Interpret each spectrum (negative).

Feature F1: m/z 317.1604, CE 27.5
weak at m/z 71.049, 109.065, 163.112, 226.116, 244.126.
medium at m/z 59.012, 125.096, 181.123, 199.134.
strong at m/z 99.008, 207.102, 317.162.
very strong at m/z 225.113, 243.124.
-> Composition C15H25O7-; not identified further.
Assigned peaks: m/z 163.112 C11H15O-; m/z 181.123 C11H17O2-; m/z 199.134 C11H19O3-; m/z 207.102 C12H15O3-; m/z 225.113 C12H17O4- (C3H8O3 lost); m/z 243.124 C12H19O5- (C3H6O2 lost); m/z 317.162 C15H25O7- precursor

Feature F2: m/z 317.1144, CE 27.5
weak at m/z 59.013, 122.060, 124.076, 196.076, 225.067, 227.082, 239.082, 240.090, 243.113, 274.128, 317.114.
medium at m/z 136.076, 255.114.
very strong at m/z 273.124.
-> C16H17N2O5-; most likely C16H18N2O5 as [M-H]-. No structure assigned.
Assigned peaks: m/z 122.060 C7H8NO-; m/z 136.076 C8H10NO-; m/z 227.082 C13H11N2O2- (C3H6O3 lost); m/z 243.113 C14H15N2O2- (C2H2O3 lost); m/z 255.114 C15H15N2O2- (CH2O3 lost); m/z 273.124 C15H17N2O3- (CO2 lost); m/z 317.114 C16H17N2O5- precursor

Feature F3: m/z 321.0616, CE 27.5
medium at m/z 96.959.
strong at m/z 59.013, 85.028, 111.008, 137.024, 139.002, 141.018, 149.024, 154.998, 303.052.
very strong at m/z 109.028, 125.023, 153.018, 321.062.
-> C15H13O8-; most likely C15H14O8 as [M-H]-. No structure assigned.
Assigned peaks: m/z 111.008 C5H3O3-; m/z 137.024 C7H5O3-; m/z 141.018 C6H5O4-; m/z 149.024 C8H5O3-; m/z 153.018 C7H5O4-; m/z 303.052 C15H11O7- (H2O lost); m/z 321.062 C15H13O8- precursor

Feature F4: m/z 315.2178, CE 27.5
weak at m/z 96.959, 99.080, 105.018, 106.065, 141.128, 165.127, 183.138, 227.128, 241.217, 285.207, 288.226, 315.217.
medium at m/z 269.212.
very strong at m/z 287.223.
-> Composition C17H31O5-; not identified further.
Assigned peaks: m/z 183.138 C11H19O2-; m/z 269.212 C16H29O3- (CH2O2 lost); m/z 287.223 C16H31O4- (CO lost); m/z 315.217 C17H31O5- precursor

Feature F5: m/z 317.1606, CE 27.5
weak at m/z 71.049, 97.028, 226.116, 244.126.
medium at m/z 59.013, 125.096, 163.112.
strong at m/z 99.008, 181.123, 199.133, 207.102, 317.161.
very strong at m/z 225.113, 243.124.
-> Composition C15H25O7-; not identified further.
Assigned peaks: m/z 163.112 C11H15O-; m/z 181.123 C11H17O2-; m/z 199.133 C11H19O3-; m/z 207.102 C12H15O3-; m/z 225.113 C12H17O4- (C3H8O3 lost); m/z 243.124 C12H19O5- (C3H6O2 lost); m/z 317.161 C15H25O7- precursor

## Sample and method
Organism listed for the study: Sesbania cannabina
MS platform: Q Exactive
Project: Reference metabolome of Sesbania cannabina, several tissues, redundant spectra removed
